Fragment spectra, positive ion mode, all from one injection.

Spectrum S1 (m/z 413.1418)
120.0654 85 C4H10NO3+
135.9549 47
136.0618 613 C5H6N5+
162.0411 487 C6H4N5O+
268.1031 55 C9H18NO8+ loss of C6H3N5
280.0392 45
281.0997 1000 C10H13N6O4+ loss of C5H8O4
Best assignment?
Tentative: N6-Threonylcarbamoyladenosine (C15H20N6O8, [M+H]+), CC(O)C(NC(=O)Nc1ncnc2c1ncn2C1OC(CO)C(O)C1O)C(=O)O, or a close isomer. Compound class: Purine nucleosides. It comes off at 273 s.

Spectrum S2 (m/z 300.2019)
89.0598 813 C4H9O2+ (piece *CCOCCO)
89.9052 51
125.0399 48
133.0859 355 C6H13O3+ (piece *CCOCCOCCO)
177.1129 139
209.9777 116
283.1756 1000 C12H27O7+ loss of NH3
Which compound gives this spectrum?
Best structure, with high confidence: Hexaethylene glycol, OCCOCCOCCOCCOCCOCCO (C12H26O7, [M+NH4]+). Class: Organooxygen compounds. Confidence 0.92. It comes off at 286 s.
Candidates for C12H26O7 [M+NH4]+, with the chance of each: Hexaethylene glycol, OCCOCCOCCOCCOCCOCCO: 0.92; other: 0.08

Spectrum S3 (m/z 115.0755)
50.9522 21
55.0547 29
69.0701 1000 C5H9+ loss of CH2O2
73.0650 128 C4H9O+ loss of C2H2O
76.0343 24
97.0648 243 C6H9O+ loss of H2O
115.0755 127 precursor
Annotation?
Likely formula C6H10O2 ([M+H]+, ion C6H11O2+). Class: Lactones. Confidence 0.96. It comes off at 316 s.

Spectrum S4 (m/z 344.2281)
72.0808 208
72.9928 50 C2HO3+
76.0234 62
89.0598 1000 C4H9O2+
116.0708 267
131.9422 58
133.0861 598 C6H13O3+
177.1127 171 C8H17O4+ loss of C6H17NO4
194.8468 68
202.7767 61
204.0903 50
211.1080 60
327.2016 955 C14H31O8+ loss of NH3
Best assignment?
Ion formula C14H34NO8+; adduct and structure open. Class: Organooxygen compounds. Confidence 1.00. It comes off at 324 s.

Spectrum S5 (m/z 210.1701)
57.0338 89 C3H5O+ loss of C6H19NO3
59.0495 1000 C3H7O+ loss of C6H17NO3
71.8984 59
117.0910 279 C6H13O2+ loss of C3H11NO2
119.0460 52
151.0391 74
192.1012 163
193.1434 176 C9H21O4+ loss of NH3
Best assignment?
Likely formula C9H20O4 ([M+NH4]+, ion C9H24NO4+). Class: Organooxygen compounds. Confidence 0.96. It comes off at 335 s.
Candidates for C9H20O4 [M+NH4]+, with the chance of each: 1-[2-(2-hydroxypropoxy)propoxy]propan-2-ol, CC(O)COCC(C)OCC(C)O: 0.14; 3-[3-(3-hydroxypropoxy)propoxy]propan-1-ol, OCCCOCCCOCCCO: 0.12; 2-[2-(2-hydroxypropoxy)propoxy]propan-1-ol, CC(O)COC(C)COC(C)CO: 0.07; other: 0.67

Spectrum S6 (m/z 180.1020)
62.0603 1000 C2H8NO+ loss of C8H6O
91.0543 511 C7H7+ loss of C3H7NO2
135.8888 52
162.0903 70
163.0755 102 C10H11O2+ loss of NH3
180.1020 187 precursor
What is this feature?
Likely formula C10H13NO2 ([M+H]+, ion C10H14NO2+). Class: Benzene and substituted derivatives. Confidence 1.00. It comes off at 341 s.
Candidates for C10H13NO2 [M+H]+, with the chance of each: N-(2-hydroxyethyl)-2-phenylacetamide, O=C(Cc1ccccc1)NCCO: 0.36; 2-aminoethyl 2-phenylacetate, NCCOC(=O)Cc1ccccc1: 0.22; other: 0.42

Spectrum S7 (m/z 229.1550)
52.0229 52
58.9000 53
93.0699 86 C7H9+ loss of C4H12N2O3
107.0856 461 C8H11+ loss of C3H10N2O3
123.1169 1000 C9H15+ loss of C2H6N2O3
133.1012 135 C10H13+ loss of CH8N2O3
151.1118 299 C10H15O+ loss of CH6N2O2
162.8371 52
167.1147 56
168.1391 64 C10H18NO+ loss of CH3NO2
169.1229 318 C10H17O2+ loss of CH4N2O
191.9367 51
193.1340 66 C11H17N2O+ loss of 2 H2O
211.1456 119
Best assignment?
Likely formula C11H20N2O3 ([M+H]+, ion C11H21N2O3+). Confidence 0.96. It comes off at 346 s.

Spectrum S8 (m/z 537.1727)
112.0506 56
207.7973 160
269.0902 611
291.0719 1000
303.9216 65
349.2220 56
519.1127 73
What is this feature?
Unknown. It comes off at 353 s.

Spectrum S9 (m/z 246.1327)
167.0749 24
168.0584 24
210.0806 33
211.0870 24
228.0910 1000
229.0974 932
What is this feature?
Unknown. It comes off at 353 s.

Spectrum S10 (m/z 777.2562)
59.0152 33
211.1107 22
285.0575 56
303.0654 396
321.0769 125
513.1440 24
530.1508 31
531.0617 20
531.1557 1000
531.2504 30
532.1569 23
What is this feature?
Unknown. It comes off at 354 s.

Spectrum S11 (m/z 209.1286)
149.0711 128 C8H9N2O+ loss of C3H8O
149.1395 30
163.1234 77 C10H15N2+ loss of CH2O2
191.1180 543 C11H15N2O+ loss of H2O
209.1287 1000 precursor
What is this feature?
Ion formula C11H17N2O2+; adduct and structure open. Confidence 0.98. It comes off at 360 s.

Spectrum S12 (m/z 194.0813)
58.0655 105 C3H8N+ loss of C7H4O3
76.0394 899 C2H6NO2+ loss of C8H6O
91.0544 1000 C7H7+ benzyl/tropylium
135.0441 253 C8H7O2+ loss of C2H5NO
142.9783 22
170.9733 51
194.0842 28
Best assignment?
Best structure, with high confidence: Phenylacetylglycine, O=C(O)CNC(=O)Cc1ccccc1 (C10H11NO3, [M+H]+). Class: Carboxylic acids and derivatives. Confidence 0.93. It comes off at 362 s.
Candidates for C10H11NO3 [M+H]+, with the chance of each: Phenylacetylglycine, O=C(O)CNC(=O)Cc1ccccc1: 0.93; other: 0.07

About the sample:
MS platform: Q Exactive HF
Preparation in this study: Untargeted LC-MS on Q Exactive HF with data-dependent acquisition, reversed-phase and HILIC, positive mode.
Method: reversed-phase LC, positive mode, DDA
Run type: pooled QC
Dataset: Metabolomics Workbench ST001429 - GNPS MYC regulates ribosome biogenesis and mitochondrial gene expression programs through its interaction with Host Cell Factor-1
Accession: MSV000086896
